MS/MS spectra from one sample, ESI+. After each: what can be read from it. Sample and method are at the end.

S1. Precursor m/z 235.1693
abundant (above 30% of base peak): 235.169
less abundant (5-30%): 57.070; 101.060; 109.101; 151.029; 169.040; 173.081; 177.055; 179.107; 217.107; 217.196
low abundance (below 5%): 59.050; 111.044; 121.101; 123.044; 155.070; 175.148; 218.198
Likely formula C15H22O2 ([M+H]+, ion C15H23O2+). tR 166 s.
Peaks: m/z 57.070 C4H9+ | m/z 59.050 C3H7O+ | m/z 101.060 C5H9O2+ | m/z 109.101 C8H13+ | m/z 111.044 C6H7O2+ | m/z 121.101 C9H13+ | m/z 123.044 C7H7O2+ | m/z 175.148 C13H19+ (loss of C2H4O2) | m/z 179.107 C11H15O2+ (loss of C4H8) | m/z 235.169 C15H23O2+ (precursor)
Structure candidates for C15H22O2 [M+H]+, most likely first: 3,5-Ditert-butyl-4-hydroxybenzaldehyde, CC(C)(C)c1cc(C=O)cc(C(C)(C)C)c1O, p=0.25 | 3,5-Di-tert-butylsalicylaldehyde, CC(C)(C)c1cc(C=O)c(O)c(C(C)(C)C)c1, p=0.21 | 3,5-Di-tert-butylbenzoic acid, CC(C)(C)c1cc(C(=O)O)cc(C(C)(C)C)c1, p=0.03 | something else, p=0.51

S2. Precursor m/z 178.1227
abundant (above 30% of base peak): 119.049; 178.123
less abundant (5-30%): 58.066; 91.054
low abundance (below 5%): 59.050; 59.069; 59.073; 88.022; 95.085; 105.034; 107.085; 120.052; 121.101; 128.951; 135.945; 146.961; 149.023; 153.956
Composition C11H16NO+; not identified further. tR 179 s.
Peaks: m/z 58.066 C3H8N+ | m/z 59.050 C3H7O+ | m/z 91.054 C7H7+ (loss of C4H9NO) | m/z 119.049 C8H7O+ (loss of C3H9N) | m/z 178.123 C11H16NO+ (precursor)
Structure candidates for C11H16NO [M]+, most likely first: (3-formylphenyl)methyl-trimethylazanium, C[N+](C)(C)Cc1cccc(C=O)c1, p=0.31 | (2-formylphenyl)methyl-trimethylazanium, C[N+](C)(C)Cc1ccccc1C=O, p=0.27 | trimethyl(phenacyl)azanium, C[N+](C)(C)CC(=O)c1ccccc1, p=0.16 | (4-formylphenyl)methyl-trimethylazanium, C[N+](C)(C)Cc1ccc(C=O)cc1, p=0.04 | something else, p=0.22

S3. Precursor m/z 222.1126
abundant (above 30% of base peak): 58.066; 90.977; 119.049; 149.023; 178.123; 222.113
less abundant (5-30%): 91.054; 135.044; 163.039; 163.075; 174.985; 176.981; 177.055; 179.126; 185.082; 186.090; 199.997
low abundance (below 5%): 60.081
Composition C12H16NO3+; not identified further. tR 153 s.
Peaks: m/z 58.066 C3H8N+ | m/z 60.081 C3H10N+ | m/z 91.054 C7H7+ | m/z 119.049 C8H7O+ | m/z 135.044 C8H7O2+ (loss of C4H9NO) | m/z 149.023 C8H5O3+ (loss of C4H11N) | m/z 163.039 C9H7O3+ (loss of C3H9N) | m/z 163.075 C10H11O2+ (loss of C2H5NO) | m/z 177.055 C10H9O3+ (loss of C2H7N) | m/z 178.123 C11H16NO+ (loss of CO2) | m/z 185.082 C12H11NO+• | m/z 222.113 C12H16NO3+ (precursor)
Structure candidates for C12H16NO3 [M]+, most likely first: C[N+](C)(C)CC(=O)c1ccc(C(=O)O)cc1 (in silico), p=0.09 | C[N+](C)(C)C(C(=O)O)C(=O)c1ccccc1 (in silico), p=0.07 | something else, p=0.84

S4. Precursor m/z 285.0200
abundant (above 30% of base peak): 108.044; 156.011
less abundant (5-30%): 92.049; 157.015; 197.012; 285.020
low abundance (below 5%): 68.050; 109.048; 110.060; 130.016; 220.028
Putatively Sulfachloropyridazine (C10H9ClN4O2S, [M+H]+): S(=O)(=O)(Nc1ccc(Cl)nn1)c1ccc(N)cc1 Ambiguous: Sulfaclozine (Nc1ccc(S(=O)(=O)Nc2cncc(Cl)n2)cc1) fits too. tR 156 s.
Peaks: m/z 92.049 C6H6N+ | m/z 108.044 C6H6NO+ | m/z 110.060 C6H8NO+ | m/z 130.016 C4H5ClN3+ | m/z 156.011 C6H6NO2S+ | m/z 285.020 C10H10ClN4O2S+ (precursor)

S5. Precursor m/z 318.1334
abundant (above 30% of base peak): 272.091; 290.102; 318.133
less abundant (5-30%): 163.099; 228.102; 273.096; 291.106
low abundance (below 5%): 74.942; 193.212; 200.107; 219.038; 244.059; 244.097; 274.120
Likely formula C17H19NO5 ([M+H]+, ion C17H20NO5+). tR 171 s.
Peaks: m/z 163.099 C10H13NO+• | m/z 228.102 C14H14NO2+ (loss of C3H6O3) | m/z 272.091 C15H14NO4+ (loss of C2H6O) | m/z 290.102 C15H16NO5+ (loss of C2H4) | m/z 318.133 C17H20NO5+ (precursor)

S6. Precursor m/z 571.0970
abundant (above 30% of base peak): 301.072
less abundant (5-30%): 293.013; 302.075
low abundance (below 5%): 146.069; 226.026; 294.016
Unknown. tR 128 s.

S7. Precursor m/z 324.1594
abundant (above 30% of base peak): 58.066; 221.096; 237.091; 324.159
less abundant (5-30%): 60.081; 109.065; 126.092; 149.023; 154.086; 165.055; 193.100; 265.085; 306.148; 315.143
Tentative composition C20H22NO3+. tR 158 s.
Peaks: m/z 58.066 C3H8N+ | m/z 60.081 C3H10N+ | m/z 109.065 C7H9O+ | m/z 126.092 C7H12NO+ | m/z 149.023 C8H5O3+ | m/z 154.086 C8H12NO2+ | m/z 165.055 C9H9O3+ | m/z 193.100 C15H13+ | m/z 221.096 C16H13O+ | m/z 237.091 C16H13O2+ (loss of C4H9NO) | m/z 265.085 C17H13O3+ (loss of C3H9N) | m/z 306.148 C20H20NO2+ (loss of H2O) | m/z 324.159 C20H22NO3+ (precursor)

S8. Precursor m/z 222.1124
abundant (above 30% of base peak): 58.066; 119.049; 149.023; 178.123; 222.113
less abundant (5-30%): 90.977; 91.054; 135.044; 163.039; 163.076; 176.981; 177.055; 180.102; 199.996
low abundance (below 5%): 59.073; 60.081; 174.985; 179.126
Composition C12H16NO3+; not identified further. tR 142 s.
Peaks: m/z 58.066 C3H8N+ | m/z 60.081 C3H10N+ | m/z 91.054 C7H7+ | m/z 119.049 C8H7O+ | m/z 135.044 C8H7O2+ (loss of C4H9NO) | m/z 149.023 C8H5O3+ (loss of C4H11N) | m/z 163.039 C9H7O3+ (loss of C3H9N) | m/z 163.076 C10H11O2+ (loss of C2H5NO) | m/z 177.055 C10H9O3+ (loss of C2H7N) | m/z 178.123 C11H16NO+ (loss of CO2) | m/z 180.102 C10H14NO2+ (loss of C2H2O) | m/z 222.113 C12H16NO3+ (precursor)
Structure candidates for C12H16NO3 [M]+, most likely first: C[N+](C)(C)CC(=O)c1ccc(C(=O)O)cc1 (in silico), p=0.09 | C[N+](C)(C)C(C(=O)O)C(=O)c1ccccc1 (in silico), p=0.07 | something else, p=0.84

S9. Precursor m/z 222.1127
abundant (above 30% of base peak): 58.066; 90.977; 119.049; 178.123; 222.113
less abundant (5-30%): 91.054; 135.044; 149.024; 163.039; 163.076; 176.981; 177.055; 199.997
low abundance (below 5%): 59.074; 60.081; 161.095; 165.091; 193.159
Composition C12H16NO3+; not identified further. tR 164 s.
Peaks: m/z 58.066 C3H8N+ | m/z 60.081 C3H10N+ | m/z 91.054 C7H7+ | m/z 119.049 C8H7O+ | m/z 135.044 C8H7O2+ (loss of C4H9NO) | m/z 149.024 C8H5O3+ (loss of C4H11N) | m/z 161.095 C11H13O+ (loss of CH3NO2) | m/z 163.039 C9H7O3+ (loss of C3H9N) | m/z 163.076 C10H11O2+ (loss of C2H5NO) | m/z 165.091 C10H13O2+ (loss of C2H3NO) | m/z 177.055 C10H9O3+ (loss of C2H7N) | m/z 178.123 C11H16NO+ (loss of CO2) | m/z 222.113 C12H16NO3+ (precursor)
Structure candidates for C12H16NO3 [M]+, most likely first: C[N+](C)(C)CC(=O)c1ccc(C(=O)O)cc1 (in silico), p=0.09 | C[N+](C)(C)C(C(=O)O)C(=O)c1ccccc1 (in silico), p=0.07 | something else, p=0.84

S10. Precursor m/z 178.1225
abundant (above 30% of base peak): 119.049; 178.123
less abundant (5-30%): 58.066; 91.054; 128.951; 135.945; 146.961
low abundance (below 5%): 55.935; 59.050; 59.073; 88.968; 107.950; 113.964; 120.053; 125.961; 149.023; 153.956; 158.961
Composition C11H16NO+; not identified further. Possibly formed in the source. tR 67 s.
Peaks: m/z 58.066 C3H8N+ | m/z 59.050 C3H7O+ | m/z 91.054 C7H7+ (loss of C4H9NO) | m/z 119.049 C8H7O+ (loss of C3H9N) | m/z 178.123 C11H16NO+ (precursor)

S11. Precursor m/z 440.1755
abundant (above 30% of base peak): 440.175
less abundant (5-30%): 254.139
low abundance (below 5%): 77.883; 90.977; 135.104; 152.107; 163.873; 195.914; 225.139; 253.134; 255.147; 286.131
No confident match or formula. tR 137 s.

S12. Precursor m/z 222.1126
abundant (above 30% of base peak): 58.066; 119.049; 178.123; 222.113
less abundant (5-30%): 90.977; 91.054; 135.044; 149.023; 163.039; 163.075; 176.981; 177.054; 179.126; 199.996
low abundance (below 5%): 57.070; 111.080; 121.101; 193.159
Composition C12H16NO3+; not identified further. tR 55 s.
Peaks: m/z 57.070 C4H9+ | m/z 58.066 C3H8N+ | m/z 91.054 C7H7+ | m/z 111.080 C7H11O+ | m/z 119.049 C8H7O+ | m/z 121.101 C9H13+ | m/z 135.044 C8H7O2+ (loss of C4H9NO) | m/z 149.023 C8H5O3+ (loss of C4H11N) | m/z 163.039 C9H7O3+ (loss of C3H9N) | m/z 163.075 C10H11O2+ (loss of C2H5NO) | m/z 177.054 C10H9O3+ (loss of C2H7N) | m/z 178.123 C11H16NO+ (loss of CO2) | m/z 222.113 C12H16NO3+ (precursor)
Structure candidates for C12H16NO3 [M]+, most likely first: C[N+](C)(C)CC(=O)c1ccc(C(=O)O)cc1 (in silico), p=0.09 | C[N+](C)(C)C(C(=O)O)C(=O)c1ccccc1 (in silico), p=0.07 | something else, p=0.84

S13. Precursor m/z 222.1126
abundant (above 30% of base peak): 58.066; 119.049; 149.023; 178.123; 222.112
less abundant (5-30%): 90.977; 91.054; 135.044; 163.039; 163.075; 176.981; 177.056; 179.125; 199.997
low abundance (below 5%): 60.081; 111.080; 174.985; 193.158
Composition C12H16NO3+; not identified further. tR 120 s.
Peaks: m/z 58.066 C3H8N+ | m/z 60.081 C3H10N+ | m/z 91.054 C7H7+ | m/z 111.080 C7H11O+ | m/z 119.049 C8H7O+ | m/z 135.044 C8H7O2+ (loss of C4H9NO) | m/z 149.023 C8H5O3+ (loss of C4H11N) | m/z 163.039 C9H7O3+ (loss of C3H9N) | m/z 163.075 C10H11O2+ (loss of C2H5NO) | m/z 177.056 C10H9O3+ (loss of C2H7N) | m/z 178.123 C11H16NO+ (loss of CO2) | m/z 222.112 C12H16NO3+ (precursor)
Structure candidates for C12H16NO3 [M]+, most likely first: C[N+](C)(C)CC(=O)c1ccc(C(=O)O)cc1 (in silico), p=0.09 | C[N+](C)(C)C(C(=O)O)C(=O)c1ccccc1 (in silico), p=0.07 | something else, p=0.84

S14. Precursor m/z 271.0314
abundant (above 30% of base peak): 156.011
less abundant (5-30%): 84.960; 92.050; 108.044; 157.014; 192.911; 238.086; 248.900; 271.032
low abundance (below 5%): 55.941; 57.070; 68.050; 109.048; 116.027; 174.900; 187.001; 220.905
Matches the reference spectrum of sulfamethizole. Formula C9H10N4O2S2, ion [M+H]+, structure Cc1nnc(NS(=O)(=O)c2ccc(N)cc2)s1. A positional isomer or stereoisomer could give the same spectrum. tR 141 s.
Peaks: m/z 92.050 C6H6N+ (piece *c1ccc(N)cc1) | m/z 108.044 C6H6NO+ | m/z 116.027 C3H6N3S+ | m/z 156.011 C6H6NO2S+ (piece *S(=O)(=O)c1ccc(N)cc1) | m/z 271.032 C9H11N4O2S2+ (precursor)

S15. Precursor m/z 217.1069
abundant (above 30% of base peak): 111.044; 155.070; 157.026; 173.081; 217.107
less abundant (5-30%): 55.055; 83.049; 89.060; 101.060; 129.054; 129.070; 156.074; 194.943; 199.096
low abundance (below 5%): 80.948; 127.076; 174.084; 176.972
Composition C10H17O5+; not identified further. tR 164 s.
Peaks: m/z 55.055 C4H7+ | m/z 83.049 C5H7O+ | m/z 89.060 C4H9O2+ | m/z 101.060 C5H9O2+ | m/z 111.044 C6H7O2+ | m/z 129.054 C6H9O3+ (loss of C4H8O2) | m/z 155.070 C8H11O3+ (loss of C2H6O2) | m/z 173.081 C8H13O4+ (loss of C2H4O) | m/z 199.096 C10H15O4+ (loss of H2O) | m/z 217.107 C10H17O5+ (precursor)

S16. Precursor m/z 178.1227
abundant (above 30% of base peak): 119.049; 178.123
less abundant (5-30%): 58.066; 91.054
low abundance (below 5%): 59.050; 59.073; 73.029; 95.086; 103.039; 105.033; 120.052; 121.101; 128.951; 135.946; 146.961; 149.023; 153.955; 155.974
Composition C11H16NO+; not identified further. tR 169 s.
Peaks: m/z 58.066 C3H8N+ | m/z 59.050 C3H7O+ | m/z 91.054 C7H7+ (loss of C4H9NO) | m/z 119.049 C8H7O+ (loss of C3H9N) | m/z 178.123 C11H16NO+ (precursor)
Structure candidates for C11H16NO [M]+, most likely first: (3-formylphenyl)methyl-trimethylazanium, C[N+](C)(C)Cc1cccc(C=O)c1, p=0.31 | (2-formylphenyl)methyl-trimethylazanium, C[N+](C)(C)Cc1ccccc1C=O, p=0.27 | trimethyl(phenacyl)azanium, C[N+](C)(C)CC(=O)c1ccccc1, p=0.16 | (4-formylphenyl)methyl-trimethylazanium, C[N+](C)(C)Cc1ccc(C=O)cc1, p=0.04 | something else, p=0.22

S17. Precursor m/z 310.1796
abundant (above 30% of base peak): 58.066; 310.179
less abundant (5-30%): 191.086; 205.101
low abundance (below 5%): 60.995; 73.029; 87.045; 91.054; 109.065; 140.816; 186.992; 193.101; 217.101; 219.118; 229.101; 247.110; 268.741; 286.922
Composition C20H24NO2+; not identified further. tR 166 s.
Peaks: m/z 58.066 C3H8N+ | m/z 191.086 C15H11+ | m/z 205.101 C16H13+ | m/z 310.179 C20H24NO2+ (precursor)

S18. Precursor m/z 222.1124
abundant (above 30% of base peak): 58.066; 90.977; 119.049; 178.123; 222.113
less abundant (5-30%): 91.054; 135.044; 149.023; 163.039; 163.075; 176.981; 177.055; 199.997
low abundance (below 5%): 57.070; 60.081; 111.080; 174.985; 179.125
Composition C12H16NO3+; not identified further. tR 110 s.
Peaks: m/z 57.070 C4H9+ | m/z 58.066 C3H8N+ | m/z 60.081 C3H10N+ | m/z 91.054 C7H7+ | m/z 111.080 C7H11O+ | m/z 119.049 C8H7O+ | m/z 135.044 C8H7O2+ (loss of C4H9NO) | m/z 149.023 C8H5O3+ (loss of C4H11N) | m/z 163.039 C9H7O3+ (loss of C3H9N) | m/z 163.075 C10H11O2+ (loss of C2H5NO) | m/z 177.055 C10H9O3+ (loss of C2H7N) | m/z 178.123 C11H16NO+ (loss of CO2) | m/z 222.113 C12H16NO3+ (precursor)
Structure candidates for C12H16NO3 [M]+, most likely first: C[N+](C)(C)CC(=O)c1ccc(C(=O)O)cc1 (in silico), p=0.09 | C[N+](C)(C)C(C(=O)O)C(=O)c1ccccc1 (in silico), p=0.07 | something else, p=0.84

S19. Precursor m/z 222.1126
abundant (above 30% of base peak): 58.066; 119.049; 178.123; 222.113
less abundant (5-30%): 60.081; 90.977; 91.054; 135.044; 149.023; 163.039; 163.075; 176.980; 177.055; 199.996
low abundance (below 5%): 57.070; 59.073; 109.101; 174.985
Composition C12H16NO3+; not identified further. tR 100 s.
Peaks: m/z 57.070 C4H9+ | m/z 58.066 C3H8N+ | m/z 60.081 C3H10N+ | m/z 91.054 C7H7+ | m/z 109.101 C8H13+ | m/z 119.049 C8H7O+ | m/z 135.044 C8H7O2+ (loss of C4H9NO) | m/z 149.023 C8H5O3+ (loss of C4H11N) | m/z 163.039 C9H7O3+ (loss of C3H9N) | m/z 163.075 C10H11O2+ (loss of C2H5NO) | m/z 177.055 C10H9O3+ (loss of C2H7N) | m/z 178.123 C11H16NO+ (loss of CO2) | m/z 222.113 C12H16NO3+ (precursor)
Structure candidates for C12H16NO3 [M]+, most likely first: C[N+](C)(C)CC(=O)c1ccc(C(=O)O)cc1 (in silico), p=0.09 | C[N+](C)(C)C(C(=O)O)C(=O)c1ccccc1 (in silico), p=0.07 | something else, p=0.84

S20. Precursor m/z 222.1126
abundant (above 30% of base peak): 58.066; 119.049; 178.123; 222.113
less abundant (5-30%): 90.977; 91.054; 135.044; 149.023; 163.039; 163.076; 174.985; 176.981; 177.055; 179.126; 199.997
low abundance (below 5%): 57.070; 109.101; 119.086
Composition C12H16NO3+; not identified further. tR 132 s.
Peaks: m/z 57.070 C4H9+ | m/z 58.066 C3H8N+ | m/z 91.054 C7H7+ | m/z 109.101 C8H13+ | m/z 119.049 C8H7O+ | m/z 119.086 C9H11+ | m/z 135.044 C8H7O2+ (loss of C4H9NO) | m/z 149.023 C8H5O3+ (loss of C4H11N) | m/z 163.039 C9H7O3+ (loss of C3H9N) | m/z 163.076 C10H11O2+ (loss of C2H5NO) | m/z 177.055 C10H9O3+ (loss of C2H7N) | m/z 178.123 C11H16NO+ (loss of CO2) | m/z 222.113 C12H16NO3+ (precursor)
Structure candidates for C12H16NO3 [M]+, most likely first: C[N+](C)(C)CC(=O)c1ccc(C(=O)O)cc1 (in silico), p=0.09 | C[N+](C)(C)C(C(=O)O)C(=O)c1ccccc1 (in silico), p=0.07 | something else, p=0.84

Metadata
Mass spectrometer: Q Exactive
Run details: run type: standard; material: sulfa drug standard mix (sulfamethazine, sulfamethizole, sulfachloropyridazine, amitriptyline, coumarin 314)
Data set: ONR RatStudy
Tags: Sleep Deprivation
MassIVE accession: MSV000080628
